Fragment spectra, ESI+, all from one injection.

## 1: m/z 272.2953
272.2947 / 100% "C17H38NO+ precursor",
255.1955 / 3%,
237.1850 / 6%,
156.1747 / 10% "C10H22N+ (loss of C7H16O)",
111.0443 / 2%,
85.1013 / 6% "C6H13+ (loss of C11H25NO)",
71.0856 / 10% "C5H11+",
62.0602 / 17% "C2H8NO+",
58.0653 / 2% "C3H8N+",
57.0701 / 12% "C4H9+"
Result: C17H38NO+; most likely C17H37NO as [M+H]+. No structure assigned. Confidence 0.95. Elutes at 8.3 min.

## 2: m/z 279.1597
279.1593 / 100% "C16H23O4+ precursor",
261.1486 / 15% "C16H21O3+ (loss of H2O)",
251.1643 / 39% "C15H23O3+ (loss of CO)",
247.1329 / 23% "C15H19O3+ (loss of CH4O)",
219.1380 / 22% "C14H19O2+ (loss of C2H4O2)",
201.1272 / 14% "C14H17O+ (loss of C2H6O3)",
123.0805 / 13%,
121.1013 / 12% "C9H13+ (loss of C7H10O4)",
109.1014 / 11% "C8H13+ (loss of C8H10O4)",
95.0858 / 11% "C7H11+ (loss of C9H12O4)"
Result: Composition C16H23O4+; not identified further. Confidence 1.00. Elutes at 8.3 min.

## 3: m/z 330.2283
313.2023 / 14% "C17H29O5+ (loss of NH3)",
281.1749 / 100% "C16H25O4+ (loss of CH7NO)",
263.1644 / 73% "C16H23O3+ (loss of CH9NO2)",
245.1537 / 20% "C16H21O2+ (loss of CH11NO3)",
235.1695 / 22% "C15H23O2+ (loss of C2H9NO3)",
217.1597 / 11% "C15H21O+ (loss of C2H11NO4)",
146.1175 / 8%,
139.1117 / 10% "C9H15O+ (loss of C8H17NO4)",
121.1013 / 12% "C9H13+",
86.0966 / 13%
Result: Composition C17H32NO5+; not identified further. Confidence 1.00. Elutes at 8.3 min.

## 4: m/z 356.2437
338.2341 / 16% "C19H32NO4+ (loss of H2O)",
282.2065 / 22% "C16H28NO3+ (loss of C3H6O2)",
249.1852 / 23% "C16H25O2+ (loss of C3H9NO3)",
242.1389 / 44% "C12H20NO4+ (loss of C7H14O)",
193.1586 / 14% "C13H21O+ (loss of C6H13NO4)",
189.1119 / 30% "C9H17O4+ (loss of C10H17NO)",
125.0962 / 16% "C8H13O+",
107.0859 / 14% "C8H11+",
95.0858 / 29% "C7H11+",
90.0552 / 100% "C3H8NO2+"
Result: C19H34NO5+; most likely C19H33NO5 as [M+H]+. No structure assigned. Confidence 0.89. Elutes at 8.3 min.

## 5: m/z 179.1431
179.1427 / 100% "C12H19O+ precursor",
161.1325 / 24% "C12H17+ (loss of H2O)",
161.0962 / 16%,
137.0959 / 30% "C9H13O+ (loss of C3H6)",
133.1011 / 24% "C10H13+ (loss of C2H6O)",
123.0806 / 12%,
121.1013 / 18% "C9H13+ (loss of C3H6O)",
119.0856 / 26% "C9H11+ (loss of C3H8O)",
95.0858 / 16% "C7H11+ (loss of C5H8O)",
81.0700 / 11% "C6H9+ (loss of C6H10O)"
Result: Composition C12H19O+; not identified further. Confidence 1.00. Elutes at 8.3 min.

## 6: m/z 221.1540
221.1533 / 100% "C14H21O2+ precursor",
203.1434 / 23% "C14H19O+ (loss of H2O)",
175.1479 / 28% "C13H19+ (loss of CH2O2)",
161.1326 / 41% "C12H17+ (loss of C2H4O2)",
161.0961 / 43% "C11H13O+ (loss of C3H8O)",
147.1168 / 47% "C11H15+ (loss of C3H6O2)",
133.1011 / 34% "C10H13+ (loss of C4H8O2)",
123.0805 / 27%,
119.0857 / 32% "C9H11+ (loss of C5H10O2)",
95.0494 / 49% "C6H7O+ (loss of C8H14O)"
Result: Composition C14H21O2+; not identified further. Confidence 1.00. Elutes at 8.3 min.

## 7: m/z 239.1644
239.1640 / 100% "C14H23O3+ precursor",
221.1537 / 51% "C14H21O2+ (loss of H2O)",
211.1691 / 22%,
207.1378 / 40% "C13H19O2+ (loss of CH4O)",
161.1324 / 29% "C12H17+ (loss of C2H6O3)",
119.0856 / 16% "C9H11+ (loss of C5H12O3)",
109.0650 / 34% "C7H9O+ (loss of C7H14O2)",
95.0494 / 16% "C6H7O+ (loss of C8H16O2)",
81.0699 / 14% "C6H9+ (loss of C8H14O3)",
57.0337 / 27% "C3H5O+ (loss of C11H18O2)"
Result: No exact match. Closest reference: Methyl jasmonate, CCC=CCC1C(=O)CCC1CC(=O)OC ([M+H]+ 225.1485), shifted by +14.0157 (+CH2). So [M+H]+ of C14H22O3. The formula is firmer than the structure. Elutes at 8.4 min.

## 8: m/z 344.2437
309.2057 / 21% "C18H29O4+ (loss of H2O + NH3)",
295.1904 / 26% "C17H27O4+ (loss of CH7NO)",
277.1798 / 100% "C17H25O3+ (loss of CH9NO2)",
259.1695 / 15% "C17H23O2+ (loss of CH11NO3)",
249.1849 / 28% "C16H25O2+ (loss of C2H9NO3)",
109.1014 / 15% "C8H13+",
109.0650 / 30% "C7H9O+",
101.0600 / 13% "C5H9O2+",
95.0857 / 12% "C7H11+",
95.0494 / 37% "C6H7O+"
Result: Composition C18H34NO5+; not identified further. Confidence 1.00. Elutes at 8.4 min.

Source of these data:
Listed for the study as a whole: environmental samples, Synechococcus
Instrument: Q Exactive
This injection: material: marine DOM extract only; method: positive mode, Q Exactive, MS2 DDA
Study: DOM LCMS Interlab Ring Trial - Lab 2
